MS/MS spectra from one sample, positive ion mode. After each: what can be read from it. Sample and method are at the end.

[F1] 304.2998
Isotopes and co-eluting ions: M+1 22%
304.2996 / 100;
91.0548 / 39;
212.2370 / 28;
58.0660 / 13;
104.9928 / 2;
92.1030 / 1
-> Benzododecinium, CCCCCCCCCCCC[N+](C)(C)Cc1ccccc1 or a close isomer (C21H38N, [M]+). Class: Benzene and substituted derivatives. Observed at 1.1 min. Energy setting: 30.
Assigned peaks: 58.0660: C3H8N+ | 91.0548: C7H7+ | 212.2370: C14H30N+ (C7H8 lost) | 304.2996: C21H38N+ precursor
Chance of each structure for C21H38N [M]+: Benzododecinium, CCCCCCCCCCCC[N+](C)(C)Cc1ccccc1 (96%) | something else (4%)

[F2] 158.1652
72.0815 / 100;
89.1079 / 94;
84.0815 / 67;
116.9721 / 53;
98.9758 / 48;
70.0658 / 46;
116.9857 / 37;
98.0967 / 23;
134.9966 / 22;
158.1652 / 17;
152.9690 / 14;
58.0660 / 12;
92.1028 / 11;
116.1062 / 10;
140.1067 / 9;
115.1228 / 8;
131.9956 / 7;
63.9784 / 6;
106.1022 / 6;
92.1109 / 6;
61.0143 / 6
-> Ion C8H20N3+, likely [M+H]+ of C8H19N3; structure open. Observed at 1.1 min. Energy setting: 30.
Assigned peaks: 58.0660: C3H8N+ | 70.0658: C4H8N+ (C4H12N2 lost) | 72.0815: C4H10N+ (C4H10N2 lost) | 84.0815: C5H10N+ (C3H10N2 lost) | 89.1079: C4H13N2+ (C4H7N lost) | 98.0967: C6H12N+ (C2H8N2 lost) | 115.1228: C6H15N2+ (C2H5N lost) | 158.1652: C8H20N3+ precursor
Chance of each structure for C8H19N3 [M+H]+: N'-[3-(aziridin-1-yl)propyl]propane-1,3-diamine, NCCCNCCCN1CC1 (20%) | NCC=CCNCCCCN (in silico) (12%) | something else (68%)

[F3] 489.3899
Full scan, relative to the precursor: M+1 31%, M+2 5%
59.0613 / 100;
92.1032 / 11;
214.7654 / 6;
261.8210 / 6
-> Composition C26H53N2O6+; not identified further. Another ion of the same compound would help confirm this. Observed at 1.3 min. Energy setting: 30.
Assigned peaks: 59.0613: C2H7N2+

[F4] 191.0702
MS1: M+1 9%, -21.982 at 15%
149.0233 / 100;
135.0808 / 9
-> Composition C11H11O3+; not identified further. Observed at 1.3 min. Energy setting: 30.
Assigned peaks: 135.0808: C9H11O+ (C2O2 lost) | 149.0233: C8H5O3+ (C3H6 lost)

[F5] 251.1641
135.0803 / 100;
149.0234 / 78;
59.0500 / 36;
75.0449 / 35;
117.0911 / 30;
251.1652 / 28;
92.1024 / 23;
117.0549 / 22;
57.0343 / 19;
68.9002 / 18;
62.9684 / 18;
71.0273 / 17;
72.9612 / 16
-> Composition C15H23O3+; not identified further. Observed at 1.3 min. Energy setting: 30.
Assigned peaks: 57.0343: C3H5O+ | 59.0500: C3H7O+ | 75.0449: C3H7O2+ | 117.0549: C5H9O3+ | 117.0911: C6H13O2+ | 135.0803: C9H11O+ | 251.1652: C15H23O3+ precursor

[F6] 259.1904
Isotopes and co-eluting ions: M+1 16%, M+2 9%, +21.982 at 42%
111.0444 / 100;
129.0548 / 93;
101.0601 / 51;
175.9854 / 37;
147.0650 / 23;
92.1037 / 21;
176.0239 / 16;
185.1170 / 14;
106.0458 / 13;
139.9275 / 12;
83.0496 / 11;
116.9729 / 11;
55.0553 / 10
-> Ion C14H27O4+, likely [M+H]+ of C14H26O4; structure open. Class: Fatty Acyls. Observed at 1.3 min. Energy setting: 30.
Assigned peaks: 55.0553: C4H7+ | 83.0496: C5H7O+ | 101.0601: C5H9O2+ | 111.0444: C6H7O2+ | 129.0548: C6H9O3+ | 147.0650: C6H11O4+ | 185.1170: C10H17O3+ (C4H10O lost)
Chance of each structure for C14H26O4 [M+H]+: dibutyladipate, CCCCOC(=O)CCCCC(=O)OCCCC (30%) | Diisobutyl adipate, CC(C)COC(=O)CCCCC(=O)OCC(C)C (16%) | something else (54%)

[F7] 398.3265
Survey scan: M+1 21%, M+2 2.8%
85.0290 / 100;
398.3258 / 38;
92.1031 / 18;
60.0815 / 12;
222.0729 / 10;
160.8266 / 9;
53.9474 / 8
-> Composition C23H44NO4+; not identified further. Class: Fatty Acyls. Observed at 1.4 min. Energy setting: 30.
Assigned peaks: 60.0815: C3H10N+ | 85.0290: C4H5O2+ | 398.3258: C23H44NO4+ precursor

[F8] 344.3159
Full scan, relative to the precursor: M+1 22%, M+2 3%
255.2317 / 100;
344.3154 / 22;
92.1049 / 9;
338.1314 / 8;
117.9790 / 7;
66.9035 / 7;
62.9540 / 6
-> Composition C20H42NO3+; not identified further. Observed at 1.4 min. Energy setting: 30.
Assigned peaks: 255.2317: C16H31O2+ (C4H11NO lost) | 344.3154: C20H42NO3+ precursor

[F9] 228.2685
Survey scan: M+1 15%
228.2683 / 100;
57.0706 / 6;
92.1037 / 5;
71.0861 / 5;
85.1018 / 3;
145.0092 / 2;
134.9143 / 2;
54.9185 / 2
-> Composition C15H34N+; not identified further. Class: Organonitrogen compounds. Observed at 1.4 min. Energy setting: 30.
Assigned peaks: 57.0706: C4H9+ | 71.0861: C5H11+ | 85.1018: C6H13+ | 228.2683: C15H34N+ precursor

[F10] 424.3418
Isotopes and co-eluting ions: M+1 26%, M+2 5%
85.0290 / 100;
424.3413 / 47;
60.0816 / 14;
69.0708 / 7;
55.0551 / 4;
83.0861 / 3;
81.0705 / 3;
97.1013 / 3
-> Composition C25H46NO4+; not identified further. Class: Fatty Acyls. Observed at 1.5 min. Energy setting: 30.
Assigned peaks: 60.0816: C3H10N+ | 69.0708: C5H9+ | 85.0290: C4H5O2+ | 424.3413: C25H46NO4+ precursor

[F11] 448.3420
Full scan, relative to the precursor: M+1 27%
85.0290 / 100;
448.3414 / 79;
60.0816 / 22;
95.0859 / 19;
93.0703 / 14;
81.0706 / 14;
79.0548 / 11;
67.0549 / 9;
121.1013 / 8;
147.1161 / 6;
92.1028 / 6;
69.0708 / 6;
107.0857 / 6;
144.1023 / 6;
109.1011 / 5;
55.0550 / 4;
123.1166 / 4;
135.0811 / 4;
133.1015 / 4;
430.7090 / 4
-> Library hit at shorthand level: CAR 20:4 | C27H45NO4 | [M+H]+. Observed at 1.5 min. Energy setting: 30.
Assigned peaks: 55.0550: C4H7+ | 60.0816: C3H10N+ | 67.0549: C5H7+ | 69.0708: C5H9+ | 79.0548: C6H7+ | 81.0706: C6H9+ | 85.0290: C4H5O2+ | 93.0703: C7H9+ | 95.0859: C7H11+ | 107.0857: C8H11+ | 109.1011: C8H13+ | 121.1013: C9H13+ | 123.1166: C9H15+ | 133.1015: C10H13+ | 144.1023: C7H14NO2+ | 448.3414: C27H46NO4+ precursor

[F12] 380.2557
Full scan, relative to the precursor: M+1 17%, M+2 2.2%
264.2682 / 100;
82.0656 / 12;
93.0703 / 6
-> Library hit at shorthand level: SPBP 18:1;O2 | C18H38NO5P | [M+H]+. Compound class: sphingoid base phosphate. Observed at 1.5 min. Energy setting: 30.
Assigned peaks: 82.0656: C5H8N+ | 93.0703: C7H9+

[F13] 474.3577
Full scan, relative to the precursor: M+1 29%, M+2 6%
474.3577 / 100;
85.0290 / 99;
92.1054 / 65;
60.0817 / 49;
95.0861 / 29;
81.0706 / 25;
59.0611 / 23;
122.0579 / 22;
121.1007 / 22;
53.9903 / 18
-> Composition C29H48NO4+; not identified further. Observed at 1.6 min. Energy setting: 30.
Assigned peaks: 60.0817: C3H10N+ | 81.0706: C6H9+ | 85.0290: C4H5O2+ | 95.0861: C7H11+ | 121.1007: C9H13+ | 474.3577: C29H48NO4+ precursor

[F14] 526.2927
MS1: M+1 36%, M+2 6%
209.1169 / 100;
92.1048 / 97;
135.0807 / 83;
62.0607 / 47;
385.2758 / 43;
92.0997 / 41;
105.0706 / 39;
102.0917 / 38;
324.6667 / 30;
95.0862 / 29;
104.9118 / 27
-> LPE 22:6, C27H44NO7P, [M+H]+; lysophosphatidylethanolamine by its class-specific fragments. Observed at 1.6 min. Energy setting: 30.
Assigned peaks: 62.0607: C2H8NO+ | 95.0862: C7H11+ | 102.0917: C5H12NO+ | 105.0706: C8H9+ | 135.0807: C9H11O+ | 209.1169: C12H17O3+ | 385.2758: C25H37O3+

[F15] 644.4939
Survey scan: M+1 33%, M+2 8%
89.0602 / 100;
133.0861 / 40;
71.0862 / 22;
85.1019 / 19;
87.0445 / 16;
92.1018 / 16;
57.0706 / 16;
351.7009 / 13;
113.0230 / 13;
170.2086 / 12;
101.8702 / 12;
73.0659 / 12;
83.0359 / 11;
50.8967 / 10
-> Ion C32H70NO11+, likely [M+NH4]+ of C32H66O11; structure open. Class: Organooxygen compounds. Observed at 1.6 min. Energy setting: 30.
Assigned peaks: 57.0706: C4H9+ | 71.0862: C5H11+ | 73.0659: C4H9O+ | 85.1019: C6H13+ | 87.0445: C4H7O2+ | 89.0602: C4H9O2+ | 113.0230: C5H5O3+ | 133.0861: C6H13O3+
Chance of each structure for C32H66O11 [M+NH4]+: CCCCCCCCCCCCOCCOCCOCCOCCOCCOCCOCCOCCOCCOCCO (53%) | something else (47%)

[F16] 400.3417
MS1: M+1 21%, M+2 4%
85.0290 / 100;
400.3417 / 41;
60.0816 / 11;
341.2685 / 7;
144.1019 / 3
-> Composition C23H46NO4+; not identified further. Class: Fatty Acyls. Observed at 1.6 min. Energy setting: 30.
Assigned peaks: 60.0816: C3H10N+ | 85.0290: C4H5O2+ | 341.2685: C20H37O4+ (C3H9N lost) | 400.3417: C23H46NO4+ precursor

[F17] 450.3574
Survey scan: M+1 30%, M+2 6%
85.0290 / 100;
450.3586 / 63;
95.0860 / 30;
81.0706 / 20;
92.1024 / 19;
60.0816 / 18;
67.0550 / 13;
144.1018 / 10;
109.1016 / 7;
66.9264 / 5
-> Composition C27H48NO4+; not identified further. Class: Fatty Acyls. Observed at 1.6 min. Energy setting: 30.
Assigned peaks: 60.0816: C3H10N+ | 67.0550: C5H7+ | 81.0706: C6H9+ | 85.0290: C4H5O2+ | 95.0860: C7H11+ | 109.1016: C8H13+ | 144.1018: C7H14NO2+ | 450.3586: C27H48NO4+ precursor

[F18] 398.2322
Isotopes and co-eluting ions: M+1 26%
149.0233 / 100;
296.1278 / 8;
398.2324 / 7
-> Composition C24H32NO4+; not identified further. Class: Benzene and substituted derivatives. Observed at 1.6 min. Energy setting: 30.
Assigned peaks: 149.0233: C8H5O3+ | 398.2324: C24H32NO4+ precursor

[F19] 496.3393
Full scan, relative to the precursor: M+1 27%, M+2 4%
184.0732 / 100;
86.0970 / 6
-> Composition C24H51NO7P+; not identified further. Observed at 1.6 min. Energy setting: 30.
Assigned peaks: 86.0970: C5H12N+ | 184.0732: C5H15NO4P+

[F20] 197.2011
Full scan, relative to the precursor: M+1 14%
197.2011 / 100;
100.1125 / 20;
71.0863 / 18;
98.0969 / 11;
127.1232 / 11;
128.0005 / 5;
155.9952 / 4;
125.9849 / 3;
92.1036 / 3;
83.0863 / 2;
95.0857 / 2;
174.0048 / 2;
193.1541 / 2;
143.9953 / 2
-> Composition C12H25N2+; not identified further. Observed at 1.7 min. Energy setting: 30.
Assigned peaks: 71.0863: C5H11+ | 83.0863: C6H11+ | 95.0857: C7H11+ | 98.0969: C6H12N+ (C6H13N lost) | 100.1125: C6H14N+ (C6H11N lost) | 127.1232: C7H15N2+ (C5H10 lost) | 197.2011: C12H25N2+ precursor

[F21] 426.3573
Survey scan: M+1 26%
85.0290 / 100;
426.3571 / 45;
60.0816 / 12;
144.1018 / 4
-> Composition C25H48NO4+; not identified further. Observed at 1.7 min. Energy setting: 30.
Assigned peaks: 60.0816: C3H10N+ | 85.0290: C4H5O2+ | 426.3571: C25H48NO4+ precursor

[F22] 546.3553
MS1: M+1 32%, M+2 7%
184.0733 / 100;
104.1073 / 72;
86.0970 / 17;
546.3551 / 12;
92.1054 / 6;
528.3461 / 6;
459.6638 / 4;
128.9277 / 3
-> Fragments are those of a lysophosphatidylcholine. Mass fits LPC 20:3, C28H52NO7P, as [M+H]+. Observed at 1.7 min. Energy setting: 30.
Assigned peaks: 86.0970: C5H12N+ | 104.1073: C5H14NO+ | 184.0733: C5H15NO4P+ | 528.3461: C28H51NO6P+ (H2O lost) | 546.3551: C28H53NO7P+ precursor

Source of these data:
Source: Homo sapiens
Instrument: Thermo Q Exactive Orbitrap
Study design: Human CD34+ derived erythroid cells were CRISPR edited to delete GLUT1 (SLC2A1) or given a non-targeting guide, then differentiated into reticulocytes. Metabolomics and lipidomics were run to find metabolic changes from GLUT1 absence.
Extract: MeOH:MeCN:H2O (5:3:2)
Material: cultured CD34+-derived reticulocytes
Method: lipidomics, positive mode
Study: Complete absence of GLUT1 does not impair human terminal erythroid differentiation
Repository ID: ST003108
